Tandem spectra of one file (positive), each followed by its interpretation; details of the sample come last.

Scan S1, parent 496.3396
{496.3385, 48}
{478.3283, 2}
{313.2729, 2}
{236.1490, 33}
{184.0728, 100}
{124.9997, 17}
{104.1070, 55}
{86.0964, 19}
lysophosphatidylcholine; LPC 16:0; C24H50NO7P; [M+H]+. Retention 779 s.
Peak formulas, by exact mass: 86.0964: C5H12N+; 104.1070: C5H14NO+; 124.9997: C2H6O4P+; 496.3385: C24H51NO7P+ (precursor)

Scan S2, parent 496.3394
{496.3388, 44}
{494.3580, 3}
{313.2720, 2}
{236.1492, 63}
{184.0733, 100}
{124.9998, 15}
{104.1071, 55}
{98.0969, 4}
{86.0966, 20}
Lipid: LPC 16:0 (C24H50NO7P, [M+H]+). The spectrum gives chain length, not branching or attachment site. Retention 780 s.
Peak formulas, by exact mass: 86.0966: C5H12N+; 104.1071: C5H14NO+; 124.9998: C2H6O4P+; 496.3388: C24H51NO7P+ (precursor)

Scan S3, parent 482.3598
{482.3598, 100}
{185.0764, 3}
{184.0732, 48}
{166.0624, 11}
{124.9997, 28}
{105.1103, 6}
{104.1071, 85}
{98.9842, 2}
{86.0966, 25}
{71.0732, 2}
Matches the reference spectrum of LPC O-16:0: C24H52NO6P, ion [M+H]+. The spectrum gives chain length, not branching or attachment site. Retention 789 s.
Peak formulas, by exact mass: 86.0966: C5H12N+; 98.9842: H4O4P+; 104.1071: C5H14NO+; 124.9997: C2H6O4P+; 166.0624: C5H13NO3P+; 482.3598: C24H53NO6P+ (precursor)

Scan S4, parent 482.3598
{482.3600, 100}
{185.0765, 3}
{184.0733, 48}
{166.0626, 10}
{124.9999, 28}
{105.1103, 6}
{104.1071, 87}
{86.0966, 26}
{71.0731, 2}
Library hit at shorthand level: LPC O-16:0 | C24H52NO6P | [M+H]+. Branching and the place of the chain on the backbone are not determined. Retention 791 s.
Peak formulas, by exact mass: 86.0966: C5H12N+; 104.1071: C5H14NO+; 124.9999: C2H6O4P+; 166.0626: C5H13NO3P+; 482.3600: C24H53NO6P+ (precursor)

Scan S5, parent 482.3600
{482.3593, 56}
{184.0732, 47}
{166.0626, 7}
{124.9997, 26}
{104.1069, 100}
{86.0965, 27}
C24H52NO6P, seen as [M+H]+: LPC O-16:0. Retention 804 s.
Peak formulas, by exact mass: 86.0965: C5H12N+; 104.1069: C5H14NO+; 124.9997: C2H6O4P+; 166.0626: C5H13NO3P+; 482.3593: C24H53NO6P+ (precursor)

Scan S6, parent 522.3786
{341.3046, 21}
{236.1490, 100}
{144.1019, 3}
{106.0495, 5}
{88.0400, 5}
Fragments are those of a lyso-DGTS or lyso-DGTA betaine lipid. Mass fits LDGTS 20:4, C30H51NO6, as [M+H]+. Double-bond position and branching are not determined. Retention 807 s.
Peak formulas, by exact mass: 88.0400: C3H6NO2+; 106.0495: C3H8NO3+; 236.1490: C10H22NO5+; 341.3046: C21H41O3+ (loss of C9H11NO3)

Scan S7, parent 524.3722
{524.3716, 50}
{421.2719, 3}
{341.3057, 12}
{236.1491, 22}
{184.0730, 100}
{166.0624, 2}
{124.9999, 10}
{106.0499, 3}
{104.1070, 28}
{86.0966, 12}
Lipid: LPC 18:0 (C26H54NO7P, [M+H]+). Retention 833 s.
Peak formulas, by exact mass: 86.0966: C5H12N+; 104.1070: C5H14NO+; 124.9999: C2H6O4P+; 341.3057: C21H41O3+ (loss of C5H14NO4P); 524.3716: C26H55NO7P+ (precursor)

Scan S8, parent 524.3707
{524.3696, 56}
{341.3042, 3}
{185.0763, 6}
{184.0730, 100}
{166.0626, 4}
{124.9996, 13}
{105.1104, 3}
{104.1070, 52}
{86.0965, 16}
LPC 18:0, C26H54NO7P, [M+H]+; lysophosphatidylcholine by its class-specific fragments. Retention 845 s.
Peak formulas, by exact mass: 86.0965: C5H12N+; 104.1070: C5H14NO+; 124.9996: C2H6O4P+; 524.3696: C26H55NO7P+ (precursor)

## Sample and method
Organism: Orbicella faveolata
MS platform: impact II
Study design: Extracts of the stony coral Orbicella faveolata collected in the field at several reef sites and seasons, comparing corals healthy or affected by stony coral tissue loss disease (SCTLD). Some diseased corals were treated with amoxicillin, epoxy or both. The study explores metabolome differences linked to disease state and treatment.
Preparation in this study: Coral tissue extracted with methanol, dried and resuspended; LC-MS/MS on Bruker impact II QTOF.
Treatment: amoxicillin
Setting: ECA
Time: Summer
Material: coral tissue extract
Study: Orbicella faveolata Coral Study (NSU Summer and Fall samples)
